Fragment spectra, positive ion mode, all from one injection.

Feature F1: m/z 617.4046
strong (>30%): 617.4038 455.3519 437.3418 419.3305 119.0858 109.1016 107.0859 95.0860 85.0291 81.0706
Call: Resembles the [M+H]+ spectrum of Prosaikogenin G (CC1OC(OC2CCC3(C)C(CCC4(C)C3C=CC35OCC6(CCC(C)(C)CC63)C(O)CC45C)C2(C)CO)C(O)C(O)C1O, m/z 619.4204); the precursor differs by -H2. (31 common, 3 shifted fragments) So [M+H]+ of C36H56O8. The link is tentative. Energy setting: 27.5.
Peak formulas, by exact mass: 617.4038: precursor | 455.3519: C30H47O3+ | 437.3418: C30H45O2+ | 419.3305: C30H43O+ | 119.0858: C9H11+ | 109.1016: C8H13+ | 107.0859: C8H11+ | 95.0860: C7H11+ | 81.0706: C6H9+

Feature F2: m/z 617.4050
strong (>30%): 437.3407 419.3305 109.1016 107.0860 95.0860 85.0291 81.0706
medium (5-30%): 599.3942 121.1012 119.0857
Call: The ion is C36H57O8+. Confidence 1.00. Energy setting: 27.5.
Peak formulas, by exact mass: 599.3942: C36H55O7+ (H2O lost) | 437.3407: C30H45O2+ | 419.3305: C30H43O+ | 121.1012: C9H13+ | 119.0857: C9H11+ | 109.1016: C8H13+ | 107.0860: C8H11+ | 95.0860: C7H11+ | 85.0291: C4H5O2+ | 81.0706: C6H9+

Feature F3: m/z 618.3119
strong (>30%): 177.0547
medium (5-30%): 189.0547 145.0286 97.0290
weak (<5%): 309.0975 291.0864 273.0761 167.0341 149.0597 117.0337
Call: Ion C29H48NO13+, likely [M+NH4]+ of C29H44O13; structure open. Confidence 0.96. Energy setting: 27.5.
Peak formulas, by exact mass: 309.0975: C15H17O7+ | 189.0547: C11H9O3+ | 177.0547: C10H9O3+ | 167.0341: C8H7O4+ | 145.0286: C9H5O2+ | 97.0290: C5H5O2+

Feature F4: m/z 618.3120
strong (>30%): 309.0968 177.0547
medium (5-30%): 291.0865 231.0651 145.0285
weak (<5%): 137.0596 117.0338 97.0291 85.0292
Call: Ion C29H48NO13+, likely [M+NH4]+ of C29H44O13; structure open. Confidence 0.98. Energy setting: 27.5.
Peak formulas, by exact mass: 309.0968: C15H17O7+ | 291.0865: C15H15O6+ | 231.0651: C13H11O4+ | 177.0547: C10H9O3+ | 145.0285: C9H5O2+

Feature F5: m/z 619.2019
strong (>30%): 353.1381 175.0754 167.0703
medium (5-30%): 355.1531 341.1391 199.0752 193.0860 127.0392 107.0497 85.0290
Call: The ion is C30H35O14+. Confidence 0.94. Energy setting: 27.5.
Peak formulas, by exact mass: 353.1381: C21H21O5+ | 341.1391: C20H21O5+ | 199.0752: C13H11O2+ | 193.0860: C11H13O3+ | 175.0754: C11H11O2+ | 167.0703: C9H11O3+ | 127.0392: C6H7O3+ | 107.0497: C7H7O+ | 85.0290: C4H5O2+

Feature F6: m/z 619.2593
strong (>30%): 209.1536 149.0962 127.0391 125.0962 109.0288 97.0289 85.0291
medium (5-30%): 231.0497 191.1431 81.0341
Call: Ion C28H43O15+, likely [M+H]+ of C28H42O15; structure open. Confidence 0.94. Energy setting: 27.5.
Peak formulas, by exact mass: 231.0497: C9H11O7+ | 209.1536: C13H21O2+ | 191.1431: C13H19O+ | 149.0962: C10H13O+ | 127.0391: C6H7O3+ | 125.0962: C8H13O+ | 109.0288: C6H5O2+ | 97.0289: C5H5O2+ | 85.0291: C4H5O2+ | 81.0341: C5H5O+

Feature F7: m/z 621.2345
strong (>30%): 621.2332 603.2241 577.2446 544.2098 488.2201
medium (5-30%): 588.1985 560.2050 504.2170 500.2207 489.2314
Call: Ion C35H33N4O7+, likely [M+H]+ of C35H32N4O7; structure open. Class: Tetrapyrroles and derivatives. Confidence 0.92. Energy setting: 27.5.
Peak formulas, by exact mass: 621.2332: precursor | 603.2241: C35H31N4O6+ (H2O lost) | 577.2446: C34H33N4O5+ (CO2 lost) | 560.2050: C33H28N4O5+• | 544.2098: C30H30N3O7+ (C5H3N lost) | 504.2170: C33H30NO4+ | 489.2314: C33H31NO3+•

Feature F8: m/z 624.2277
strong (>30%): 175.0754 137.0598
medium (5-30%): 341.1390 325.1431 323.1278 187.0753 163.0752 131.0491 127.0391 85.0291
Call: Ion C29H38NO14+, likely [M+NH4]+ of C29H34O14; structure open. Confidence 0.96. Energy setting: 27.5.
Peak formulas, by exact mass: 341.1390: C20H21O5+ | 325.1431: C20H21O4+ | 323.1278: C20H19O4+ | 187.0753: C12H11O2+ | 175.0754: C11H11O2+ | 163.0752: C10H11O2+ | 137.0598: C8H9O2+ | 131.0491: C9H7O+ | 127.0391: C6H7O3+ | 85.0291: C4H5O2+

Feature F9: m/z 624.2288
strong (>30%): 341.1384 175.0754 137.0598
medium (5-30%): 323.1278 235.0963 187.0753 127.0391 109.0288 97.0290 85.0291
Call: Ion C29H38NO14+, likely [M+NH4]+ of C29H34O14; structure open. Confidence 0.99. Energy setting: 27.5.
Chance of each structure for C29H34O14 [M+NH4]+: COc1cc(C2OCC3C(c4ccc(OC5OC(COC(=O)CC(=O)O)C(O)C(O)C5O)c(OC)c4)OCC23)ccc1O (in silico), p=15% | other, p=85%
Peak formulas, by exact mass: 341.1384: C20H21O5+ | 323.1278: C20H19O4+ | 235.0963: C13H15O4+ | 187.0753: C12H11O2+ | 175.0754: C11H11O2+ | 137.0598: C8H9O2+ | 127.0391: C6H7O3+ | 109.0288: C6H5O2+ | 97.0290: C5H5O2+ | 85.0291: C4H5O2+

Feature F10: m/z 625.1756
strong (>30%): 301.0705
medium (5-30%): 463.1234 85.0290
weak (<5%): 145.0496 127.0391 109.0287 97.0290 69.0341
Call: [M+H]+, C28H32O16, COc1cc(O)c2c(=O)c(OC3OC(CO)C(O)C(O)C3O)c(-c3ccc(OC4OC(CO)C(O)C(O)C4O)cc3)oc2c1, Complanatuside [level 2] Ambiguous: COc1cc(O)c2c(=O)c(OC3OC(CO)C(O)C(O)C3OC3OC(CO)C(O)C(O)C3O)c(-c3ccc(O)cc3)oc2c1 fits too. Energy setting: 27.5.
Peak formulas, by exact mass: 463.1234: C22H23O11+ | 301.0705: C16H13O6+ | 145.0496: C6H9O4+ | 127.0391: C6H7O3+ | 97.0290: C5H5O2+ | 85.0290: C4H5O2+ | 69.0341: C4H5O+

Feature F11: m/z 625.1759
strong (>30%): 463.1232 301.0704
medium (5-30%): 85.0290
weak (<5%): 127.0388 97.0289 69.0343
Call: The ion is C28H33O16+. Confidence 1.00. Energy setting: 27.5.
Peak formulas, by exact mass: 463.1232: C22H23O11+ | 301.0704: C16H13O6+ | 85.0290: C4H5O2+

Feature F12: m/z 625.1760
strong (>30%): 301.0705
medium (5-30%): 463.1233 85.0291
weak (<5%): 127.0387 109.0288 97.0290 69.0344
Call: The ion is C28H33O16+. Confidence 1.00. Energy setting: 27.5.
Peak formulas, by exact mass: 463.1233: C22H23O11+ | 301.0705: C16H13O6+ | 85.0291: C4H5O2+

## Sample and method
Organism listed for the study: Astragalus membranaceus
Instrument: Q Exactive
Data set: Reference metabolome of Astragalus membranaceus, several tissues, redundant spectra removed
